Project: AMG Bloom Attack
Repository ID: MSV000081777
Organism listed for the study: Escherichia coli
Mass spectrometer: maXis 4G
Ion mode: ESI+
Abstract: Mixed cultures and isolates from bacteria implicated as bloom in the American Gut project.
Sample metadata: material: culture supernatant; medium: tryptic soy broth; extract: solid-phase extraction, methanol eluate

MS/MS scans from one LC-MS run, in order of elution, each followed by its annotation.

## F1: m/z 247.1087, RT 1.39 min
- 60-100%: 156.0812 [C11H10N+ (C2H5NO3 lost)]
- 25-60%: 120.0818 [C8H10N+],174.0920 [C11H12NO+ (C2H3NO2 lost)],205.0989,230.0826 [C13H12NO3+ (NH3 lost)]
- 5-25%: 128.0623,129.0693 [C10H9+],130.0665,132.0809 [C9H10N+],144.0783,154.0657 [C11H8N+ (C2H7NO3 lost)],156.0534,157.0848,184.0795,188.0701 [C11H10NO2+ (C2H5NO lost)],202.0924,229.0963 [C13H13N2O2+ (H2O lost)],247.1086 [C13H15N2O3+ precursor]
Annotation: C13H15N2O3+; most likely C13H14N2O3 as [M+H]+. No structure assigned. (p = 0.94).
Possible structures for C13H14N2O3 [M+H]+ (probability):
50% O=C(O)C1Cc2c([nH]c3ccccc23)C(CO)N1
4% O=C(O)C1Cc2c([nH]c3ccccc23)CN1CO
3% N-Acetyltryptophan, CC(=O)NC(Cc1c[nH]c2ccccc12)C(=O)O
43% something else

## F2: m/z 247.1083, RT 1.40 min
- 60-100%: 156.0803 [C11H10N+ (C2H5NO3 lost)]
- 25-60%: 174.0914 [C11H12NO+ (C2H3NO2 lost)],230.0811 [C13H12NO3+ (NH3 lost)],247.1069 [C13H15N2O3+ precursor]
- 5-25%: 120.0805 [C8H10N+],128.0643,129.0698 [C10H9+],130.0675,132.0791 [C9H10N+],144.0800 [C10H10N+],170.0600 [C11H8NO+ (C2H7NO2 lost)],184.0772,188.0695 [C11H10NO2+ (C2H5NO lost)],202.0891,205.0936,229.0970 [C13H13N2O2+ (H2O lost)]
- 0-5%: 155.0725,157.0818
Annotation: C13H15N2O3+; most likely C13H14N2O3 as [M+H]+. No structure assigned. (p = 0.92).
Possible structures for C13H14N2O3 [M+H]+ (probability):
43% O=C(O)C1Cc2c([nH]c3ccccc23)C(CO)N1
4% 2-amino-5-(1H-indol-3-yl)-4-oxopentanoic acid, NC(CC(=O)Cc1c[nH]c2ccccc12)C(=O)O
53% something else

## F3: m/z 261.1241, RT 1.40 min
- 60-100%: 261.1240 [C14H17N2O3+ precursor]
- 25-60%: 136.0766 [C8H10NO+]
- 5-25%: 86.0952 [C5H12N+],107.0492 [C7H7O+],113.0727,147.1128,154.0725,155.0819 [C7H11N2O2+],157.1336,197.1306,244.1677
- 0-5%: 98.0603 [C5H8NO+],120.0809 [C8H10N+],137.0807,147.0395,164.0751,217.1107,233.1307
Annotation: Ion formula C14H17N2O3+; adduct and structure open. Class: Carboxylic acids and derivatives. Possibly formed in the source. (p = 1.00)

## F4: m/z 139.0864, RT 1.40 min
- 60-100%: 139.0860 [C7H11N2O+ precursor]
- 25-60%: 121.0752 [C7H9N2+ (H2O lost)]
- 5-25%: 99.0859,108.0678,122.0612 [C7H8NO+ (NH3 lost)]
- 0-5%: 84.0844,96.0637
Annotation: C7H11N2O+; most likely C7H10N2O as [M+H]+. No structure assigned. (p = 0.84)

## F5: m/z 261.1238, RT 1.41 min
- 60-100%: 261.1238 [C14H17N2O3+ precursor]
- 25-60%: 136.0756 [C8H10NO+]
- 5-25%: 107.0494 [C7H7O+],154.0732,155.0825 [C7H11N2O2+],233.1284 [C13H17N2O2+ (CO lost)]
- 0-5%: 86.0965,91.0530 [C7H7+],98.0566,108.0528,113.0710 [C5H9N2O+],119.0501 [C8H7O+],137.0798,147.0460,156.0774,157.1313,197.1255,244.1629
Annotation: C14H16N2O3, [M+H]+: cyclo(tyrosyl-prolyl) or an isomer (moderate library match). O=C1NC(Cc2ccc(O)cc2)C(=O)N2CCCC12. (Organic acids and derivatives > Carboxylic acids and derivatives)

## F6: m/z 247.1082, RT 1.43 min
- 60-100%: 156.0808 [C11H10N+ (C2H5NO3 lost)]
- 25-60%: 230.0815 [C13H12NO3+ (NH3 lost)]
- 5-25%: 128.0623,129.0684 [C10H9+],130.0669,132.0807 [C9H10N+],143.0706 [C7H11O3+],146.0605 [C9H8NO+],155.0745,157.0789,170.0631,173.0696 [C10H9N2O+ (C3H6O2 lost)],174.0924 [C11H12NO+ (C2H3NO2 lost)],183.0896 [C12H11N2+ (CH2O2 + H2O lost)],188.0718 [C11H10NO2+ (C2H5NO lost)],229.0959 [C13H13N2O2+ (H2O lost)],247.1078 [C13H15N2O3+ precursor]
- 0-5%: 169.0778
Annotation: C13H15N2O3+; most likely C13H14N2O3 as [M+H]+. No structure assigned. (p = 0.87).
Possible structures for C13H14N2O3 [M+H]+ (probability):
43% O=C(O)C1Cc2c([nH]c3ccccc23)C(CO)N1
4% 2-amino-5-(1H-indol-3-yl)-4-oxopentanoic acid, NC(CC(=O)Cc1c[nH]c2ccccc12)C(=O)O
53% something else

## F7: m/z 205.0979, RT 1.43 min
- 60-100%: 120.0811 [C8H10N+ (C3H3NO2 lost)],205.0963 [C11H13N2O2+ precursor]
- 5-25%: 84.9605,91.0492 [C2H7N2O2+],114.0421,127.0392,128.1065,132.0821 [C9H10N+ (C2H3NO2 lost)],138.0663,177.1018 [C10H13N2O+ (CO lost)],188.0751
- 0-5%: 93.0696 [C7H9+],116.0594,121.0851,148.0751 [C9H10NO+ (C2H3NO lost)]
Annotation: Ion formula C11H13N2O2+; adduct and structure open. Class: Carboxylic acids and derivatives. (p = 1.00)

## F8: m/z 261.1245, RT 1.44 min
- 60-100%: 261.1247 [C14H17N2O3+ precursor]
- 25-60%: 136.0759 [C8H10NO+]
- 5-25%: 107.0490 [C7H7O+],154.0739,155.0821 [C7H11N2O2+],233.1296 [C13H17N2O2+ (CO lost)]
- 0-5%: 91.0540 [C7H7+],98.0601 [C5H8NO+],108.0536,113.0711 [C5H9N2O+],119.0493 [C8H7O+],137.0783,147.0448 [C9H7O2+],153.0673,188.1089
Annotation: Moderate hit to cyclo(tyrosyl-prolyl), O=C1NC(Cc2ccc(O)cc2)C(=O)N2CCCC12; C14H16N2O3 as [M+H]+. The formula is firmer than the structure.

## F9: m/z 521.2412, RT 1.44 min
- 60-100%: 261.1244
- 5-25%: 107.0493 [C7H7O+],136.0761 [C8H10NO+],155.0820 [C7H11N2O2+],262.1278
Annotation: Ion formula C28H33N4O6+; adduct and structure open. Class: Carboxylic acids and derivatives. (p = 1.00)

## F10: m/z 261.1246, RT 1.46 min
- 60-100%: 261.1249 [C14H17N2O3+ precursor]
- 25-60%: 136.0765 [C8H10NO+ tyrosine immonium]
- 5-25%: 107.0494 [C7H7O+ hydroxybenzyl],154.0740,155.0819 [C7H11N2O2+ (piece *C1NC(=O)C2CCCN2C1=O)],233.1295 [C13H17N2O2+ (CO lost)]
- 0-5%: 98.0611 [C5H8NO+],113.0715 [C5H9N2O+],119.0501 [C8H7O+],137.0774,147.0437 [C9H7O2+],153.0671 [C7H9N2O2+ (piece *C1NC(=O)C2CCCN2C1=O)],188.1082 [C12H14NO+ (C2H3NO2 lost)],234.1371
Annotation: [M+H]+, C14H16N2O3, O=C1NC(Cc2ccc(O)cc2)C(=O)N2CCCC12, cyclo(tyrosyl-prolyl) [level 2] Stereochemistry is not determined. Belongs to Carboxylic acids and derivatives.

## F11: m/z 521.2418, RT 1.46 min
- 60-100%: 261.1245
- 5-25%: 107.0497 [C7H7O+],136.0763 [C8H10NO+],154.0741,155.0821 [C7H11N2O2+],262.1277
- 0-5%: 233.1302
Annotation: Ion formula C28H33N4O6+; adduct and structure open. (p = 1.00)

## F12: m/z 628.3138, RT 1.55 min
- 60-100%: 628.3154 [C27H46N7O8S+ precursor]
- 5-25%: 104.0532 [C4H10NS+],147.1117 [C6H15N2O2+],244.1657 [C11H22N3O3+],314.1159
- 0-5%: 84.0813 [C5H10N+],105.0570,129.1031 [C6H13N2O+],130.0843,155.0855 [C12H11+],183.0748 [C8H11N2O3+],226.1580 [C16H20N+],227.1384 [C11H19N2O3+],238.1247,245.1726,315.1241,357.1643,385.1574 [C17H25N2O8+]
Annotation: C27H46N7O8S+; most likely C27H45N7O8S as [M+H]+. No structure assigned. Class: Polypeptides. (p = 0.95).
Possible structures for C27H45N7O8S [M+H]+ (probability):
20% CSCCC(NC(=O)C(C)NC(=O)C1CCC(=O)N1)C(=O)NC(C)C(=O)N1CCCC1C(=O)NC(CCCCN)C(=O)O (in silico)
80% something else

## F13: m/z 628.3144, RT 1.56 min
- 60-100%: 628.3132 [C27H46N7O8S+ precursor]
- 5-25%: 104.0527 [C4H10NS+],147.1131 [C6H15N2O2+],244.1662 [C11H22N3O3+],314.1192
- 0-5%: 84.0804 [C5H10N+],129.1033 [C6H13N2O+],130.0871 [C6H12NO2+],141.1004,155.0828,209.1334,226.1563,238.1191,245.1696,246.1748,315.2036
Annotation: C27H46N7O8S+; most likely C27H45N7O8S as [M+H]+. No structure assigned. Class: Polypeptides. (p = 0.96).
Possible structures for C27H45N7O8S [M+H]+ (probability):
20% CSCCC(NC(=O)C(C)NC(=O)C1CCC(=O)N1)C(=O)NC(C)C(=O)N1CCCC1C(=O)NC(CCCCN)C(=O)O (in silico)
80% something else

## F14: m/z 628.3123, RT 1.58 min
- 60-100%: 628.3123 [C27H46N7O8S+ precursor]
- 25-60%: 244.1665
- 5-25%: 104.0529 [C4H10NS+],129.1026 [C6H13N2O+],130.0867 [C6H12NO2+],147.1134 [C6H15N2O2+],226.1572 [C16H20N+],314.1167
- 0-5%: 84.0803 [C5H10N+],141.1022 [C7H13N2O+],155.0826 [C7H11N2O2+],183.0735,220.1071 [C11H14N3O2+],227.1422 [C16H19O+],238.1180 [C11H16N3O3+],245.1682,315.2027,385.1506
Annotation: C27H46N7O8S+; most likely C27H45N7O8S as [M+H]+. No structure assigned. (p = 0.97).
Possible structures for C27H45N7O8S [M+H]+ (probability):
20% CSCCC(NC(=O)C(C)NC(=O)C1CCC(=O)N1)C(=O)NC(C)C(=O)N1CCCC1C(=O)NC(CCCCN)C(=O)O (in silico)
80% something else

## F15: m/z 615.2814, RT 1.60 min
- 60-100%: 615.2811 [C26H43N6O9S+ precursor]
- 25-60%: 129.1018 [C6H13N2O+],247.1127
- 5-25%: 84.0800 [C5H10N+],150.0573 [C5H12NO2S+],181.0999,222.1215,240.1329 [C11H18N3O3+],248.1178,286.1424,369.1773
- 0-5%: 177.1033,209.0925 [C10H13N2O3+],351.1701,352.1708,360.6847,376.1511,466.2293
Annotation: C26H43N6O9S+; most likely C26H42N6O9S as [M+H]+. No structure assigned. (p = 0.93).
Possible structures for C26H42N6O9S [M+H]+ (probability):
23% CSCCC(NC(=O)C1CCCN1C(=O)C(CCC(=O)O)NC(=O)C(CCCCN)NC(=O)C1CCC(=O)N1)C(=O)O (in silico)
77% something else

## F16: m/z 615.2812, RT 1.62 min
- 60-100%: 247.1115,615.2809 [C26H43N6O9S+ precursor]
- 5-25%: 84.0805 [C5H10N+],129.1027 [C6H13N2O+],240.1345 [C11H18N3O3+],248.1136,286.1379,358.1454,360.6871,369.1777
- 0-5%: 150.0580 [C5H12NO2S+],181.0984,195.1171,209.0902,222.1234 [C11H16N3O2+],351.1667,376.1531,466.2260
Annotation: C26H43N6O9S+; most likely C26H42N6O9S as [M+H]+. No structure assigned. Class: Polypeptides. (p = 0.93).
Possible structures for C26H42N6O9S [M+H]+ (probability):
23% CSCCC(NC(=O)C1CCCN1C(=O)C(CCC(=O)O)NC(=O)C(CCCCN)NC(=O)C1CCC(=O)N1)C(=O)O (in silico)
77% something else

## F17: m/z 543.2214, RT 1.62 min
- 60-100%: 283.1058
- 25-60%: 335.0923,363.0867
- 5-25%: 280.1003,284.1085,317.0810,336.0906,345.0761,364.0869 [C17H15N3NaO5+]
Annotation: Ion formula C28H32N4NaO6+; adduct and structure open. Class: Carboxylic acids and derivatives. (p = 0.98)

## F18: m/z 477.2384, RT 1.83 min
- 60-100%: 229.1546 [C11H21N2O3+]
- 25-60%: 249.0906
- 5-25%: 150.0558 [C8H8NO2+],151.0636,157.0976 [C7H13N2O2+],168.0662 [C8H10NO3+],214.0541,230.1160 [C14H16NO2+],230.1561,477.2340 [C20H37N4O7S+ precursor]
- 0-5%: 188.0367 [C7H10NO3S+],250.0898,376.1927,413.2416
Annotation: C20H37N4O7S+; most likely C20H36N4O7S as [M+H]+. No structure assigned. (p = 0.90).
Possible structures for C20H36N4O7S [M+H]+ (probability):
8% CCC(C)C(NC(=O)C1CCCN1C(=O)C(CCS(C)=O)NC(=O)C(N)C(C)O)C(=O)O (in silico)
3% CC(C)CC(NC(=O)C1CCCN1C(=O)C(CCS(C)=O)NC(=O)C(N)C(C)O)C(=O)O (in silico)
89% something else

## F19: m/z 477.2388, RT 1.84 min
- 60-100%: 229.1557 [C11H21N2O3+]
- 25-60%: 249.0909
- 5-25%: 150.0555 [C8H8NO2+],151.0639,157.0976 [C7H13N2O2+],168.0673,214.0532 [C9H12NO3S+],230.1180,230.1591,477.2324 [C20H37N4O7S+ precursor]
- 0-5%: 124.0406,376.1901 [C16H30N3O5S+],413.2359 [C19H33N4O6+ (CH4OS lost)]
Annotation: C20H37N4O7S+; most likely C20H36N4O7S as [M+H]+. No structure assigned. Class: Polypeptides. (p = 0.90).
Possible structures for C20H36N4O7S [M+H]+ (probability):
8% CCC(C)C(NC(=O)C1CCCN1C(=O)C(CCS(C)=O)NC(=O)C(N)C(C)O)C(=O)O (in silico)
3% CC(C)CC(NC(=O)C1CCCN1C(=O)C(CCS(C)=O)NC(=O)C(N)C(C)O)C(=O)O (in silico)
89% something else

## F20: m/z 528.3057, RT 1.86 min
- 60-100%: 183.1505 [C10H19N2O+],217.1197,312.1915 [C15H26N3O4+],318.1666,528.3041 [C24H42N5O8+ precursor]
- 25-60%: 211.1441 [C11H19N2O2+]
- 5-25%: 110.0703 [C5H8N3+],120.0700,171.1103,184.1570,199.1117 [C14H15O+],212.1486,218.1230,244.1627 [C11H22N3O3+],313.1988,319.1736,510.2900 [C24H40N5O7+ (H2O lost)],511.2899
Annotation: C24H42N5O8+; most likely C24H41N5O8 as [M+H]+. No structure assigned. Class: Polypeptides. (p = 0.95).
Possible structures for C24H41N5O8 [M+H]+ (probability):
8% CCC(C)C(NC(=O)C1CCCN1)C(=O)NC(C(=O)N1CCCC1C(=O)NC(C(=O)O)C(C)O)C(C)O (in silico)
5% CC(C)CC(NC(=O)C1CCCN1)C(=O)NC(C(=O)N1CCCC1C(=O)NC(C(=O)O)C(C)O)C(C)O (in silico)
87% something else
